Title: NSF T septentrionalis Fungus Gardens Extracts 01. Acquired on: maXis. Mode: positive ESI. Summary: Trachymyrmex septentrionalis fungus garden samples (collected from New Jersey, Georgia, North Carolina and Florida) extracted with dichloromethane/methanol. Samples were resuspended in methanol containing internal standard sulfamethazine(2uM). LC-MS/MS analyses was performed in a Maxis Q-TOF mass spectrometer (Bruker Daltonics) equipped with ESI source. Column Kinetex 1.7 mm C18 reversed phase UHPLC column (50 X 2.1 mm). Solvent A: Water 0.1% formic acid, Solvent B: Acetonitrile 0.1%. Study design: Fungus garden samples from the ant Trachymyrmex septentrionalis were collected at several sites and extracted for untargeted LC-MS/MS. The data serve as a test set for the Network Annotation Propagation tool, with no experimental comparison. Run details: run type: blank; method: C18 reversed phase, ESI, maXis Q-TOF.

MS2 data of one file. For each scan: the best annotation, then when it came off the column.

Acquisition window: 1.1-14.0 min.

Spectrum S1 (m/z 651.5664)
651.5670 251 precursor
648.5354 44
398.3451 80
397.3428 244 C23H45N2O3+
388.3246 90
387.3196 240 C21H43N2O4+
370.3132 233
369.3117 716 C21H41N2O3+
353.2885 118
352.2878 528 C24H36N2+•
351.3007 999 C21H39N2O2+
334.2941 81
333.2910 330 C21H37N2O+
309.2869 50
305.3022 60
238.2249 43
237.2211 138 C16H29O+
219.2137 46
Identity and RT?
C39H75N2O5+; most likely C39H74N2O5 as [M+H]+. No structure assigned. Class: Carboxylic acids and derivatives. (p = 0.97). tR 8.9 min.
Ranked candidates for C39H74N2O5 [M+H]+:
  CCCCCCCCC=CCCCCCCCC(=O)OC(CCCCCCCCCCCCC)CC(=O)NC(CCCN)C(=O)O (in silico) (8%)
  CCCCCCCCC=CCCCCCCCC(=O)OC(CCCCCCCC)CCCCCCC(=O)NC(CCCN)C(=O)O (7%)
  other (85%)

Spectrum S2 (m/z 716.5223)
714.5980 42
577.5074 128
576.5073 519
575.5033 999 C37H67O4+
540.4324 60
524.4731 52
294.2818 58
233.2250 60
195.0016 100
184.0704 75
Identity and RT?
Composition C39H75NO8P+; not identified further. (p = 1.00). tR 9.5 min.

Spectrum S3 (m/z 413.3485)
413.3500 999 precursor
397.3207 28
396.3218 197 C22H42N3O3+
356.3087 20
355.3024 78
354.3000 377 C21H40NO3+
353.3182 43
351.3230 26
350.3159 29 C21H40N3O+
311.3171 18 C18H39N4+
310.3124 32
308.2893 15
256.2635 43 C16H34NO+
239.2382 39
175.1204 210
Annotation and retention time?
C22H45N4O3+; most likely C22H44N4O3 as [M+H]+. No structure assigned. (p = 0.94). tR 6.4 min.
Ranked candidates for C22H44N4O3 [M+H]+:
  C16:0 N-Acyl Arginine, CCCCCCCCCCCCCCCC(=O)NC(CCCN=C(N)N)C(=O)O (11%)
  other (89%)

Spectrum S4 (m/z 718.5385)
714.4507 43
579.5251 121
578.5218 408
577.5206 999 C37H69O4+
575.5046 50 C37H67O4+
563.4957 67
549.4895 58
545.4518 63
523.4711 92 C33H63O4+
355.0756 60
314.2785 66
294.2810 46
265.2513 109 C18H33O+
252.2349 49
239.2371 41 C16H31O+
195.0031 595
What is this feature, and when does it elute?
Fragments are those of a phosphatidylethanolamine. Mass fits PE 34:1, C39H76NO8P, as [M+H]+. tR 10.6 min.

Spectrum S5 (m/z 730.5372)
728.4984 96
727.4994 63
696.5291 59
695.5323 114
603.4887 55 C38H68O3P+
591.5267 65
590.5248 215
589.5204 999 C38H69O4+
587.5015 57 C38H67O4+
575.4996 66
564.4931 51
509.4467 46
294.2912 47
265.2524 82 C18H33O+
251.2350 51
195.0336 45
185.0856 48
184.0709 93
Which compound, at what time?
Composition C40H77NO8P+; not identified further. (p = 0.99). tR 9.2 min.

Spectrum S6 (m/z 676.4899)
575.5093 102
561.4443 204 C35H62O3P+
536.4733 500
535.4722 999 C34H63O4+
523.4637 115
519.2776 94
433.3413 110
383.2848 224
379.2832 91 C23H39O4+
369.3251 100
311.2186 91
299.2514 189
294.2780 103 C19H36NO+
285.2431 150 C17H33O3+
233.1935 89
224.1330 108
215.1468 124
184.0735 128 C5H15NO4P+
Which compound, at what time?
Composition C36H71NO8P+; not identified further. (p = 0.94). tR 8.1 min.

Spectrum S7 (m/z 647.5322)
647.5320 885 precursor
645.5752 187
633.5441 156
631.5445 218
550.5084 191
537.3488 175
506.3544 170
397.3456 253 C26H46NaO+
387.3199 201 C21H43N2O4+
369.3092 999
352.2856 536 C21H38NO3+
351.3058 983 C26H39+
350.2689 199 C21H36NO3+
349.2893 199 C26H37+
333.2851 536
309.2955 170
265.2639 206 C17H33N2+
237.2203 453 C16H29O+
Identity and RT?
C37H72N2NaO5+; most likely C37H72N2O5 as [M+Na]+. No structure assigned. This ion alone may not settle the call. (p = 0.92). tR 8.6 min.

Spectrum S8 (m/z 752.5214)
752.5293 209 precursor
750.8006 229
749.4858 371
711.4862 168 C39H70NO8P+•
710.4738 462 C39H69NO8P+
709.4952 344
612.5071 316
611.4991 999
591.5358 172 C38H71O4+
590.5163 233
589.5143 888
563.5068 188 C39H65NO+•
414.3503 286
413.3480 409
293.2183 195
249.0919 213 C17H13O2+
198.9763 194
164.0072 209
What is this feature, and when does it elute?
Level 3: PE 37:5 | C42H74NO8P | [M+H]+. tR 10.2 min.
